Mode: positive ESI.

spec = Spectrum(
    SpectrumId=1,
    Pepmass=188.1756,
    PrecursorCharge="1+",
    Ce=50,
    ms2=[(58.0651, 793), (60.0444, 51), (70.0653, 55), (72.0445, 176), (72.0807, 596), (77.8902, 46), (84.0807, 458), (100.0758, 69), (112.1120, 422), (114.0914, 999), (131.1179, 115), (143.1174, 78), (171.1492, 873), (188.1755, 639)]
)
Level 2: N8-Acetylspermidine | C9H21N3O | [M+H]+ | C(CCCNCCCN)N=C(C)O. Elutes at 13.0 min.
Annotated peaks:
  m/z 188.1755 precursor
  m/z 171.1492 C9H19N2O+ (loss of NH3)
  m/z 143.1174 C7H15N2O+ (loss of C2H7N)
  m/z 131.1179 C6H15N2O+ (*NCCCCN=C(C)O)
  m/z 114.0914 C6H12NO+ (*CCCCN=C(C)O)
  m/z 112.1120 C7H14N+ (loss of C2H8N2O)
  m/z 100.0758 C5H10NO+ (*CCCN=C(C)O)
  m/z 84.0807 C5H10N+
  m/z 72.0807 C4H10N+
  m/z 72.0445 C3H6NO+
  m/z 70.0653 C4H8N+
  m/z 60.0444 C2H6NO+
  m/z 58.0651 C3H8N+

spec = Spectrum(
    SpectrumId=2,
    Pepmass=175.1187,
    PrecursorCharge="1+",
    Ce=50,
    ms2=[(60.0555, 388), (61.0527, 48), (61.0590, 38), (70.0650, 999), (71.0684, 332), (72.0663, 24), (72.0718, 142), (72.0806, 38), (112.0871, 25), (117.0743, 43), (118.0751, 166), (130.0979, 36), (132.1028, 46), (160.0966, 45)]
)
Composition C6H15N4O2+; not identified further. Class: Carboxylic acids and derivatives. Possibly formed in the source. Confidence 1.00. Elutes at 13.0 min.
Annotated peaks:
  m/z 70.0650 C4H8N+

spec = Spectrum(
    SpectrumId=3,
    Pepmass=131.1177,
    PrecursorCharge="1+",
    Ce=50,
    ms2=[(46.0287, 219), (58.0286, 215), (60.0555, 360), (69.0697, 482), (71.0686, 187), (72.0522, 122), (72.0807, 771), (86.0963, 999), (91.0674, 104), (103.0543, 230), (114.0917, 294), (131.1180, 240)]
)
Likely formula C6H14N2O ([M+H]+, ion C6H15N2O+). Class: Carboxylic acids and derivatives. Confidence 0.96. Elutes at 13.0 min.
Annotated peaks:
  m/z 131.1180 precursor
  m/z 114.0917 C6H12NO+ (loss of NH3)
  m/z 86.0963 C5H12N+ (loss of CH3NO)
  m/z 72.0807 C4H10N+ (loss of C2H5NO)
  m/z 69.0697 C5H9+ (loss of CH6N2O)
  m/z 58.0286 C2H4NO+ (loss of C4H11N)
  m/z 46.0287 CH4NO+ (loss of C5H11N)
Structure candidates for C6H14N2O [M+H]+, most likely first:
  0.47 N-(5-aminopentyl)formamide, NCCCCCNC=O
  0.03 N-(1-aminopentyl)formamide, CCCCC(N)NC=O
  0.50 other

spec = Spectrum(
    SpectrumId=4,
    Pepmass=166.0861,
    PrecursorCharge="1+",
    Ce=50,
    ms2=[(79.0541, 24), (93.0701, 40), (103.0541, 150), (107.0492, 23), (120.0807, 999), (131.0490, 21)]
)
Phenylalanine, C9H11NO2, [M+H]+, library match (level 2). SMILES NC(Cc1ccccc1)C(=O)O. Elutes at 13.0 min.
Annotated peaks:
  m/z 131.0490 C9H7O+ (loss of H2O + NH3)
  m/z 120.0807 C8H10N+ (loss of CH2O2)
  m/z 107.0492 C7H7O+ (loss of C2H5NO)
  m/z 103.0541 C8H7+ (loss of CH5NO2)
  m/z 93.0701 C7H9+ (loss of C2H3NO2)
  m/z 79.0541 C6H7+ (loss of C3H5NO2)

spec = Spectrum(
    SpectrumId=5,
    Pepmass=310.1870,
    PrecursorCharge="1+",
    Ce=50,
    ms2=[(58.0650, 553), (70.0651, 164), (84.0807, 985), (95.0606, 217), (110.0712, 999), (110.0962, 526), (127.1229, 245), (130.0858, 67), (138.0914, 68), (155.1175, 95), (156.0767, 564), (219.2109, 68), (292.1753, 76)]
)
C14H24N5O3+ fits the precursor and fragments; [M+H]+ of C14H23N5O3. Structure not assigned. Elutes at 13.0 min.
Annotated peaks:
  m/z 156.0767 C6H10N3O2+
  m/z 155.1175 C8H15N2O+
  m/z 138.0914 C8H12NO+
  m/z 130.0858 C6H12NO2+
  m/z 127.1229 C7H15N2+
  m/z 110.0962 C7H12N+
  m/z 110.0712 C5H8N3+
  m/z 95.0606 C5H7N2+
  m/z 84.0807 C5H10N+
  m/z 70.0651 C4H8N+
  m/z 58.0650 C3H8N+

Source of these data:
Instrument: Thermo Orbitrap Exploris 240
Run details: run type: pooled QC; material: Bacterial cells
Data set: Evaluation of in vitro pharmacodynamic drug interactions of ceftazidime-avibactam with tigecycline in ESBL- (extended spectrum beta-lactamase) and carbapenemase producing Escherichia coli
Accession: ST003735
